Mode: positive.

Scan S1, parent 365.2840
1. 81.0700[134] C6H9+
2. 83.0857[141] C6H11+
3. 95.0855[264] C7H11+
4. 109.1011[185] C8H13+
5. 121.1014[126]
6. 163.1483[138] C12H19+
7. 169.1013[187] C13H13+
8. 177.1639[225] C13H21+
9. 213.1278[127] C15H17O+
10. 365.2829[999] C26H37O+ (precursor)
Call: Ion formula C26H37O+; adduct and structure open. Estimated probability 0.98. tR 8.1 min.

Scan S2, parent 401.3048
1. 81.0700[396] C6H9+
2. 95.0855[948] C7H11+
3. 109.1012[681] C8H13+
4. 121.0648[390] C8H9O+
5. 121.1011[390]
6. 123.1168[414]
7. 149.1326[358] C11H17+
8. 163.1479[398] C12H19+
9. 341.2841[999] C24H37O+ (loss of C2H4O2)
10. 383.2866[358]
Call: Ion formula C26H41O3+; adduct and structure open. Estimated probability 1.00. tR 8.2 min.

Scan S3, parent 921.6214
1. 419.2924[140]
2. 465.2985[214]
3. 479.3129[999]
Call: No annotation. tR 8.2 min.

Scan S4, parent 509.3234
1. 81.0700[140] C6H9+
2. 95.0855[296] C7H11+
3. 109.1012[219] C8H13+
4. 147.0804[150] C10H11O+
5. 177.1637[160] C13H21+
6. 189.1273[150] C13H17O+
7. 215.1433[148] C15H19O+
8. 367.2998[199] C26H39O+
9. 449.3025[636] C28H42NaO3+ (loss of C2H4O2)
10. 509.3235[999] C30H46NaO5+ (precursor)
Call: C30H46NaO5+; most likely C30H46O5 as [M+Na]+. No structure assigned. Estimated probability 0.98. tR 8.2 min.

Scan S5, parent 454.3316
1. 95.0854[108] C7H11+
2. 109.1012[118] C8H13+
3. 174.0914[690] C11H12NO+
4. 188.1069[403] C12H14NO+
5. 202.1229[112] C13H16NO+
6. 216.1384[130] C14H18NO+
7. 244.1696[128] C16H22NO+
8. 256.1694[183] C17H22NO+
9. 394.2740[584] C26H36NO2+ (loss of C3H8O)
10. 394.3106[999] C27H40NO+ (loss of C2H4O2)
Call: Ion formula C29H44NO3+; adduct and structure open. Estimated probability 0.96. tR 8.2 min.

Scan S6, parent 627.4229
1. 95.0855[46] C7H11+
2. 141.0519[189] C5H10NaO3+
3. 349.3912[43]
4. 468.9666[36]
5. 509.3591[233] C31H50NaO4+
6. 523.4858[42]
7. 550.7885[38]
8. 570.7487[41]
9. 624.3987[34]
10. 627.4232[999] C36H60NaO7+ (precursor)
Call: C36H60NaO7+; most likely C36H60O7 as [M+Na]+. No structure assigned. Class: Prenol lipids. Estimated probability 0.95. tR 8.2 min.

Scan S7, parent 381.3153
1. 69.0701[151] C5H9+
2. 81.0700[194] C6H9+
3. 93.0699[136] C7H9+
4. 95.0855[342] C7H11+
5. 107.0855[219] C8H11+
6. 109.1011[206] C8H13+
7. 133.1011[190]
8. 177.1637[155] C13H21+
9. 229.1587[222] C16H21O+
10. 381.3151[999] C27H41O+ (precursor)
Call: Ion formula C27H41O+; adduct and structure open. Estimated probability 0.96. tR 8.2 min.

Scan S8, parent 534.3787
1. 95.0856[333] C7H11+
2. 109.1012[324] C8H13+
3. 123.1167[184]
4. 133.1012[434]
5. 151.1483[201] C11H19+
6. 177.0911[198] C11H13O2+
7. 177.1639[284] C13H21+
8. 219.1381[225] C14H19O2+
9. 245.1537[267] C16H21O2+
10. 397.3102[999] C27H41O2+
Call: C31H52NO6+; most likely C31H48O6 as [M+NH4]+. No structure assigned. Class: Prenol lipids. Estimated probability 0.99. tR 8.3 min.

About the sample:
Source given for the study: environmental samples
Instrument: Q Exactive
Run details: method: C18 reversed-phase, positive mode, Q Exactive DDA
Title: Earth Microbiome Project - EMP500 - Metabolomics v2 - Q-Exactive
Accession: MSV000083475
